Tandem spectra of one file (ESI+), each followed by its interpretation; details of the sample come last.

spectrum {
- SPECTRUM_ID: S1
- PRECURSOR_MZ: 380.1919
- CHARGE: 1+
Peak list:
129.018 / 100% C5H5O4+
185.081 / 94% C9H13O4+ (loss of C7H17NO5)
143.034 / 55% C6H7O4+
217.107 / 24% C10H17O5+ (loss of C6H13NO4)
101.060 / 15% C5H9O2+
101.023 / 6% C4H5O3+
119.034 / 5% C4H7O4+
171.029 / 4%
139.003 / 3%
363.181 / 3%
111.008 / 2%
129.128 / 2%
}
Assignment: Likely formula C16H26O9 ([M+NH4]+, ion C16H30NO9+). Likely class: Carboxylic acids and derivatives. It comes off at 8.6 min.

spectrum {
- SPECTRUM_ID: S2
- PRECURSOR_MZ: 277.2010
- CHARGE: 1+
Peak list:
171.138 / 100% C10H19O2+ (loss of C4H10O3)
163.076 / 12%
217.122 / 11%
121.065 / 8% C8H9O+ (loss of C6H20O4)
143.086 / 5% C11H11+ (loss of C3H18O5)
199.112 / 4%
245.117 / 4%
203.107 / 4%
157.101 / 4%
129.018 / 3%
217.087 / 3%
259.133 / 3%
143.034 / 3%
171.118 / 3%
189.091 / 3%
231.137 / 3%
95.049 / 3%
135.081 / 2%
175.112 / 2%
119.086 / 2%
107.086 / 2%
159.117 / 2%
}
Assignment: Likely formula C14H28O5 ([M+H]+, ion C14H29O5+). It comes off at 8.7 min.
Possible structures for C14H28O5 [M+H]+ (probability): 2-[2-(2-hydroxyethoxy)ethoxy]ethyl octanoate, CCCCCCCC(=O)OCCOCCOCCO (0.17); something else (0.83)

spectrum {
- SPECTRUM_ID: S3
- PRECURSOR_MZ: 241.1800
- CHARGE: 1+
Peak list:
209.154 / 100% C13H21O2+ (loss of CH4O)
153.091 / 11% C9H13O2+ (loss of C5H12O)
241.181 / 8% precursor
95.086 / 4% C7H11+ (loss of C7H14O3)
121.101 / 4%
107.086 / 4%
135.117 / 4%
163.112 / 3%
93.070 / 3%
109.101 / 3%
181.086 / 3%
191.180 / 3%
125.096 / 3%
81.070 / 2%
135.080 / 2%
209.080 / 2%
149.096 / 2%
}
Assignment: The ion is C14H25O3+. It comes off at 8.7 min.

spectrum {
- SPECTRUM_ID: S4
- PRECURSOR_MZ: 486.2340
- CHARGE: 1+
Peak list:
437.181 / 100% C22H29O9+ (loss of CH7NO)
115.076 / 90% C6H11O2+
419.166 / 89%
377.160 / 84% C20H25O7+ (loss of C3H11NO3)
359.149 / 80% C20H23O6+ (loss of C3H13NO4)
299.127 / 77%
405.153 / 67%
391.177 / 64% C21H27O7+ (loss of C2H9NO3)
345.133 / 61%
331.154 / 58%
327.123 / 54%
271.133 / 51%
285.112 / 50%
387.140 / 49%
447.347 / 48%
317.139 / 46%
257.118 / 45% C16H17O3+
303.123 / 44%
215.107 / 40% C14H15O2+
167.070 / 40% C9H11O3+
181.086 / 39% C10H13O3+
313.107 / 38%
}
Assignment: Likely formula C23H32O10 ([M+NH4]+, ion C23H36NO10+). It comes off at 8.7 min.

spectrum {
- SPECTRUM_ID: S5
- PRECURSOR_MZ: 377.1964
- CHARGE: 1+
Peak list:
377.196 / 100% precursor
115.075 / 64% C6H11O2+
299.164 / 62% C19H23O3+ (loss of C2H6O3)
345.170 / 50% C20H25O5+ (loss of CH4O)
129.018 / 43% C5H5O4+
359.186 / 41% C21H27O5+ (loss of H2O)
257.118 / 37% C16H17O3+ (loss of C5H12O3)
285.148 / 36% C18H21O3+ (loss of C3H8O3)
267.139 / 35% C18H19O2+ (loss of C3H10O4)
317.175 / 34% C19H25O4+ (loss of C2H4O2)
327.160 / 34% C20H23O4+ (loss of CH6O2)
239.107 / 32%
211.112 / 31% C15H15O+ (loss of C6H14O5)
281.153 / 31% C19H21O2+ (loss of C2H8O4)
271.133 / 30% C17H19O3+ (loss of C4H10O3)
185.081 / 30% C9H13O4+ (loss of C12H16O2)
157.101 / 29% C12H13+
285.113 / 29%
143.034 / 29% C6H7O4+
239.144 / 28% C17H19O+ (loss of C4H10O5)
345.133 / 28%
171.117 / 28% C13H15+
}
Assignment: The ion is C21H29O6+. It comes off at 8.8 min.

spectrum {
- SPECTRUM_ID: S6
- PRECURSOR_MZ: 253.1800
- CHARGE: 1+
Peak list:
127.075 / 100% C7H11O2+ (loss of C8H14O)
95.049 / 84% C6H7O+ (loss of C9H18O2)
121.101 / 10% C9H13+ (loss of C6H12O3)
95.086 / 8% C7H11+ (loss of C8H14O3)
119.086 / 7% C9H11+ (loss of C6H14O3)
221.154 / 6% C14H21O2+ (loss of CH4O)
145.101 / 6%
133.101 / 6% C10H13+ (loss of C5H12O3)
85.065 / 5% C5H9O+ (loss of C10H16O2)
203.143 / 5% C14H19O+ (loss of CH6O2)
107.086 / 5% C8H11+ (loss of C7H14O3)
193.122 / 4% C12H17O2+ (loss of C3H8O)
185.133 / 4% C14H17+ (loss of CH8O3)
161.133 / 4% C12H17+ (loss of C3H8O3)
159.117 / 4% C12H15+ (loss of C3H10O3)
81.070 / 4% C6H9+ (loss of C9H16O3)
163.112 / 4%
221.118 / 4%
147.081 / 4%
175.112 / 4%
109.101 / 3%
105.070 / 3%
}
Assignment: The ion is C15H25O3+. It comes off at 8.9 min.

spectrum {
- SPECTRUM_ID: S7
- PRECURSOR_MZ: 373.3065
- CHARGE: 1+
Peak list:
115.087 / 100% C5H11N2O+
355.296 / 25% C20H39N2O3+ (loss of H2O)
130.086 / 22% C6H12NO2+
341.281 / 13% C19H37N2O3+ (loss of CH4O)
356.280 / 11% C20H38NO4+ (loss of NH3)
323.269 / 10% C19H35N2O2+ (loss of CH6O2)
97.076 / 6% C5H9N2+
172.097 / 6% C8H14NO3+
107.086 / 6% C8H11+
173.095 / 5% C12H13O+
338.269 / 5% C20H36NO3+ (loss of H2O + NH3)
270.244 / 5% C16H32NO2+ (loss of C4H9NO2)
161.096 / 4% C11H13O+
113.071 / 4% C5H9N2O+
121.101 / 4% C9H13+
189.091 / 4% C12H13O2+ (loss of C8H28N2O2)
95.086 / 4% C7H11+
129.102 / 4% C6H13N2O+
203.106 / 4%
171.117 / 4%
145.102 / 4%
305.259 / 4%
}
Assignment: Likely formula C20H40N2O4 ([M+H]+, ion C20H41N2O4+). Likely class: Carboxylic acids and derivatives. It comes off at 8.9 min.
Possible structures for C20H40N2O4 [M+H]+ (probability): CCCCCCCCCCCCC(O)CC(=O)NC(CCCN)C(=O)O (in silico) (0.06); something else (0.94)

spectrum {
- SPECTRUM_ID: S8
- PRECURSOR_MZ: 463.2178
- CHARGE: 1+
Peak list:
101.060 / 100% C5H9O2+
129.018 / 16% C5H5O4+
115.076 / 11% C6H11O2+
185.081 / 6% C9H13O4+
157.013 / 3%
217.035 / 2%
}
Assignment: The ion is C21H35O11+. Likely class: Carboxylic acids and derivatives. It comes off at 9.0 min.

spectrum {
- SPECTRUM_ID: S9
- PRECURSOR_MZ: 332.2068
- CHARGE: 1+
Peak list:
156.066 / 100% C7H10NO3+ (loss of C9H20O3)
230.139 / 15% C11H20NO4+ (loss of C5H10O2)
114.055 / 12% C5H8NO2+
184.061 / 7%
129.018 / 6% C5H5O4+
166.050 / 4% C8H8NO3+ (loss of C8H22O3)
185.081 / 2%
}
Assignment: Likely formula C16H29NO6 ([M+H]+, ion C16H30NO6+). It comes off at 9.0 min.

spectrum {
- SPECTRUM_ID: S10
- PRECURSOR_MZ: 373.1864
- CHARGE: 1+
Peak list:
187.097 / 100% C9H15O4+ (loss of C9H14O4)
111.044 / 64% C6H7O2+
373.190 / 32% precursor
129.055 / 29% C6H9O3+
101.060 / 25% C5H9O2+
169.086 / 16% C9H13O3+
83.049 / 14% C5H7O+
227.128 / 9% C12H19O4+ (loss of C6H10O4)
147.065 / 7% C6H11O4+
245.138 / 5% C12H21O5+ (loss of C6H8O3)
95.086 / 4% C7H11+
85.029 / 4%
141.091 / 3%
123.081 / 3%
115.087 / 2%
}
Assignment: The ion is C18H29O8+. It comes off at 9.0 min.

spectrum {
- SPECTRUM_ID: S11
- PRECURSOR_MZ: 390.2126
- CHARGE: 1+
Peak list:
373.186 / 100% C18H29O8+ (loss of NH3)
187.097 / 94% C9H15O4+
111.044 / 45% C6H7O2+
129.055 / 18% C6H9O3+
169.086 / 16% C9H13O3+
101.060 / 13% C5H9O2+
227.128 / 13% C12H19O4+ (loss of C6H13NO4)
83.049 / 8% C5H7O+
245.138 / 7% C12H21O5+ (loss of C6H11NO3)
249.112 / 6%
189.091 / 6% C12H13O2+
221.117 / 5%
147.065 / 5% C6H11O4+
341.164 / 3%
217.086 / 3%
95.086 / 3%
281.139 / 3%
309.134 / 3%
85.029 / 3%
161.096 / 3%
86.097 / 3%
263.128 / 2%
}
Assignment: The ion is C18H32NO8+. It comes off at 9.1 min.

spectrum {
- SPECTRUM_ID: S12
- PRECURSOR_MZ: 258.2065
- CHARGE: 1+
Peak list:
226.180 / 100% C13H24NO2+ (loss of CH4O)
180.175 / 24% C12H22N+ (loss of C2H6O3)
163.148 / 22% C12H19+ (loss of C2H9NO3)
181.159 / 10% C12H21O+ (loss of C2H7NO2)
81.070 / 10% C6H9+ (loss of C8H19NO3)
95.086 / 8% C7H11+ (loss of C7H17NO3)
107.086 / 8% C8H11+ (loss of C6H17NO3)
173.133 / 8% C13H17+ (loss of CH11NO3)
83.086 / 7% C6H11+ (loss of C8H17NO3)
121.101 / 7% C9H13+ (loss of C5H15NO3)
208.170 / 6% C13H22NO+ (loss of CH6O2)
97.101 / 5% C7H13+ (loss of C7H15NO3)
198.185 / 4% C12H24NO+ (loss of C2H4O2)
93.070 / 4%
97.065 / 3%
111.081 / 3%
131.086 / 2%
191.143 / 2%
109.101 / 2%
124.112 / 2%
}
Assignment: The ion is C14H28NO3+. Likely class: Fatty Acyls. It comes off at 9.1 min.

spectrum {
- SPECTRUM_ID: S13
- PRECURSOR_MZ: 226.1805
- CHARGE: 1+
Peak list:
226.181 / 100% precursor
180.175 / 74% C12H22N+ (loss of CH2O2)
163.148 / 35% C12H19+ (loss of CH5NO2)
83.086 / 25% C6H11+ (loss of C7H13NO2)
81.070 / 23% C6H9+ (loss of C7H15NO2)
95.086 / 21% C7H11+ (loss of C6H13NO2)
107.086 / 18% C8H11+ (loss of C5H13NO2)
121.101 / 16% C9H13+ (loss of C4H11NO2)
97.101 / 16% C7H13+ (loss of C6H11NO2)
181.159 / 13% C12H21O+ (loss of CH3NO)
208.169 / 10% C13H22NO+ (loss of H2O)
93.070 / 10% C7H9+ (loss of C6H15NO2)
198.185 / 10%
173.133 / 9% C13H17+ (loss of 2 H2O + NH3)
124.112 / 8% C8H14N+ (loss of C5H10O2)
111.081 / 8% C7H11O+ (loss of C6H13NO)
97.065 / 6% C6H9O+ (loss of C7H15NO)
162.008 / 6%
131.086 / 5% C10H11+ (loss of C3H13NO2)
114.091 / 5% C6H12NO+ (loss of C7H12O)
109.101 / 5% C8H13+ (loss of C5H11NO2)
138.128 / 5% C9H16N+ (loss of C4H8O2)
}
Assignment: Level 3: related to the [M+H-H2O]+ ion of Brassylic acid, O=C(O)CCCCCCCCCCCC(=O)O, with +HN -O (-0.9840 Da). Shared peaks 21, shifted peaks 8. That gives C13H24NO2+. Most simply O replaced by NH (such as acid to amide), position undetermined. Treat the relationship as a lead only. Possibly an in-source product of S12. It comes off at 9.1 min.

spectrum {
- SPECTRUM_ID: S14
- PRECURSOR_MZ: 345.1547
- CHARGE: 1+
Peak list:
157.013 / 100% C6H5O5+ (loss of C10H20O3)
139.003 / 43%
129.018 / 29% C5H5O4+
285.133 / 20% C14H21O6+ (loss of C2H4O2)
185.081 / 14% C9H13O4+ (loss of C7H12O4)
113.023 / 8% C5H5O3+
213.076 / 8% C10H13O5+ (loss of C6H12O3)
211.060 / 7% C10H11O5+ (loss of C6H14O3)
115.075 / 6% C6H11O2+
111.008 / 4% C5H3O3+
183.065 / 4% C9H11O4+ (loss of C7H14O4)
203.091 / 4%
175.024 / 4%
215.091 / 4%
303.143 / 3%
155.070 / 2%
}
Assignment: The ion is C16H25O8+. It comes off at 9.1 min.

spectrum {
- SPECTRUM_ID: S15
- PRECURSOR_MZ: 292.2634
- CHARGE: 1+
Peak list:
247.206 / 100% C17H27O+ (loss of C2H7N)
292.264 / 68% precursor
163.112 / 65% C11H15O+ (loss of C8H19N)
191.143 / 11% C13H19O+ (loss of C6H15N)
149.096 / 9% C10H13O+ (loss of C9H21N)
95.086 / 9% C7H11+ (loss of C12H23NO)
81.070 / 6% C6H9+
109.101 / 6% C8H13+ (loss of C11H21NO)
135.081 / 6% C9H11O+ (loss of C10H23N)
177.128 / 5% C12H17O+ (loss of C7H17N)
123.117 / 4%
83.086 / 3%
137.132 / 3%
135.117 / 2%
121.101 / 2%
}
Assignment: The ion is C19H34NO+. Likely class: Benzene and substituted derivatives. It comes off at 9.2 min.

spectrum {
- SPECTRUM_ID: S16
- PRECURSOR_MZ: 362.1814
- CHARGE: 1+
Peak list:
101.060 / 100% C5H9O2+
171.029 / 17% C7H7O5+ (loss of C9H21NO3)
139.003 / 11%
157.013 / 8% C6H5O5+
275.201 / 2%
}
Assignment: Tentative composition C16H28NO8+. Another ion of the same compound would help confirm this. It comes off at 9.3 min.

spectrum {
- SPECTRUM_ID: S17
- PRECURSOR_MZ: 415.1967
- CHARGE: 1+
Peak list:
157.013 / 100% C6H5O5+
355.176 / 51% C18H27O7+ (loss of C2H4O2)
139.003 / 44%
143.107 / 42% C8H15O2+
129.018 / 17% C5H5O4+
95.086 / 15% C7H11+
211.060 / 14% C10H11O5+
285.133 / 13% C14H21O6+ (loss of C6H10O3)
125.096 / 12% C8H13O+
267.123 / 11% C14H19O5+ (loss of C6H12O4)
185.081 / 8% C9H13O4+
213.076 / 8% C10H13O5+
175.024 / 6% C6H7O6+
99.081 / 6% C6H11O+
111.008 / 4% C5H3O3+
231.086 / 4% C10H15O6+ (loss of C10H16O3)
113.023 / 4%
107.086 / 4%
101.060 / 3%
268.126 / 2%
183.065 / 2%
97.065 / 2%
}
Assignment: The ion is C20H31O9+. It comes off at 9.3 min.

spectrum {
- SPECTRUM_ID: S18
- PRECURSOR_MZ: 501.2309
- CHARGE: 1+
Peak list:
501.231 / 100% precursor
325.126 / 45% C14H22NaO7+ (loss of C8H16O4)
385.147 / 37% C16H26NaO9+ (loss of C6H12O2)
441.210 / 22% C20H34NaO9+ (loss of C2H4O2)
85.065 / 8% C5H9O+
343.137 / 5% C14H24NaO8+ (loss of C8H14O3)
197.079 / 2% C8H14NaO4+
281.136 / 2% C13H22NaO5+
253.068 / 2%
397.147 / 2%
241.068 / 1%
313.089 / 1%
283.114 / 1%
}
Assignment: Likely formula C22H38O11 ([M+Na]+, ion C22H38NaO11+). It comes off at 9.3 min.

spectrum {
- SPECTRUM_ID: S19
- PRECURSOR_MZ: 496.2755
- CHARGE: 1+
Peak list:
143.107 / 100% C8H15O2+
157.013 / 51% C6H5O5+
355.176 / 49%
285.133 / 39%
85.065 / 25% C5H9O+
129.018 / 22% C5H5O4+
139.003 / 19%
185.081 / 11% C9H13O4+
345.155 / 11%
415.197 / 8% C20H31O9+ (loss of C2H11NO2)
303.144 / 7% C14H23O7+ (loss of C8H19NO4)
211.060 / 7% C10H11O5+
213.076 / 7% C10H13O5+
115.075 / 5% C6H11O2+
267.122 / 4% C14H19O5+
203.091 / 4%
217.034 / 4%
113.023 / 3%
125.096 / 3%
183.065 / 3%
101.060 / 3%
89.060 / 3%
}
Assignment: Likely formula C22H38O11 ([M+NH4]+, ion C22H42NO11+). It comes off at 9.3 min.

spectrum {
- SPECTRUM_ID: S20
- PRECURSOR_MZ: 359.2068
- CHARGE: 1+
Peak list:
129.018 / 100% C5H5O4+
185.081 / 55% C9H13O4+ (loss of C9H18O3)
157.013 / 23% C6H5O5+
183.065 / 21% C9H11O4+ (loss of C9H20O3)
139.003 / 10%
257.138 / 5% C13H21O5+ (loss of C5H10O2)
359.206 / 5% precursor
147.029 / 4% C5H7O5+
213.075 / 3%
111.008 / 3%
259.154 / 3%
231.086 / 2%
}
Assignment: The ion is C18H31O7+. Likely class: Carboxylic acids and derivatives. It comes off at 9.3 min.

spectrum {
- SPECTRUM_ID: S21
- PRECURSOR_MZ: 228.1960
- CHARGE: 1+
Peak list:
95.086 / 100% C7H11+ (loss of C6H15NO2)
175.148 / 78% C13H19+ (loss of 2 H2O + NH3)
109.101 / 67% C8H13+ (loss of C5H13NO2)
81.070 / 42% C6H9+ (loss of C7H17NO2)
83.086 / 38% C6H11+ (loss of C7H15NO2)
193.159 / 30% C13H21O+ (loss of H2O + NH3)
97.101 / 28% C7H13+ (loss of C6H13NO2)
133.101 / 23% C10H13+ (loss of C3H13NO2)
119.086 / 19% C9H11+ (loss of C4H15NO2)
147.117 / 14% C11H15+ (loss of C2H11NO2)
93.070 / 13% C7H9+ (loss of C6H17NO2)
228.196 / 13% precursor
151.148 / 12% C11H19+ (loss of C2H7NO2)
111.080 / 11% C7H11O+ (loss of C6H15NO)
211.169 / 10% C13H23O2+ (loss of NH3)
137.096 / 10%
123.117 / 9% C9H15+ (loss of C4H11NO2)
97.065 / 9% C6H9O+ (loss of C7H17NO)
149.133 / 8% C11H17+ (loss of C2H9NO2)
107.086 / 8% C8H11+ (loss of C5H15NO2)
105.070 / 7% C8H9+ (loss of C5H17NO2)
135.117 / 7% C10H15+ (loss of C3H11NO2)
}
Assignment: The ion is C13H26NO2+. It comes off at 9.4 min.

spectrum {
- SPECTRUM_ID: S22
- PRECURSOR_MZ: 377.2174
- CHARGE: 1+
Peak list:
129.018 / 100% C5H5O4+
185.081 / 50% C9H13O4+ (loss of C9H20O4)
157.013 / 14% C6H5O5+
139.002 / 6%
341.196 / 4%
183.065 / 3%
111.008 / 3%
259.154 / 3%
213.076 / 2%
203.091 / 2%
}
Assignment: Likely formula C18H32O8 ([M+H]+, ion C18H33O8+). Likely class: Carboxylic acids and derivatives. It comes off at 9.4 min.

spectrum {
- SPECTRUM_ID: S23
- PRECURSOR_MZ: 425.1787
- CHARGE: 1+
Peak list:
425.178 / 100% precursor
325.126 / 26% C14H22NaO7+ (loss of C5H8O2)
101.060 / 10% C5H9O2+
353.122 / 7% C15H22NaO8+ (loss of C4H8O)
135.080 / 2% C9H11O+
121.101 / 2% C9H13+
253.068 / 2% C10H14NaO6+ (loss of C9H16O3)
315.159 / 2%
107.086 / 2% C8H11+
333.170 / 2% C19H25O5+ (loss of H5NaO4)
95.086 / 1% C7H11+
369.115 / 1% C15H22NaO9+ (loss of C4H8)
157.101 / 1% C12H13+
255.139 / 1%
133.101 / 1% C10H13+
283.133 / 1% C18H19O3+ (loss of CH11NaO6)
241.124 / 1%
145.102 / 1% C11H13+
141.053 / 1% C5H10NaO3+
159.117 / 1% C12H15+
393.193 / 1%
273.149 / 1% C17H21O3+ (loss of C2H9NaO6)
}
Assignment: The ion is C19H30NaO9+. May be an in-source fragment. It comes off at 9.4 min.

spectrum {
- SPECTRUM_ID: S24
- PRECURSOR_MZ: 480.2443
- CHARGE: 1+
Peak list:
101.060 / 100% C5H9O2+
115.075 / 48% C6H11O2+
285.133 / 12% C14H21O6+ (loss of C7H17NO5)
157.013 / 9% C6H5O5+
385.186 / 8% C19H29O8+ (loss of C2H9NO3)
139.003 / 5%
113.023 / 4% C5H5O3+
241.143 / 2%
}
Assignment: Likely formula C21H34O11 ([M+NH4]+, ion C21H38NO11+). Likely class: Carboxylic acids and derivatives. It comes off at 9.4 min.

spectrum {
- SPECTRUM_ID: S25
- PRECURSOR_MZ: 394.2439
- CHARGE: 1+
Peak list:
129.018 / 100% C5H5O4+
185.081 / 91% C9H13O4+
157.013 / 21% C6H5O5+
341.197 / 19% C18H29O6+ (loss of 2 H2O + NH3)
259.154 / 16% C13H23O5+ (loss of C5H13NO3)
359.211 / 10%
139.003 / 8%
203.091 / 6% C9H15O5+ (loss of C9H21NO3)
345.170 / 5%
299.163 / 4%
183.066 / 4% C9H11O4+
327.159 / 4%
213.076 / 4%
377.196 / 4%
285.148 / 3%
317.174 / 3%
211.061 / 3%
225.129 / 3%
257.135 / 2%
331.190 / 2%
111.007 / 2%
211.133 / 2%
}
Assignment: Likely formula C18H32O8 ([M+NH4]+, ion C18H36NO8+). Likely class: Carboxylic acids and derivatives. It comes off at 9.5 min.

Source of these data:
Organism listed for the study: Coral reef
Sample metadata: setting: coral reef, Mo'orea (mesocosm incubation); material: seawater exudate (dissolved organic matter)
Dataset: IIN - Coral Reef Metabolites Moorea
Keywords: GNPS, iin, coral reef, Moorea
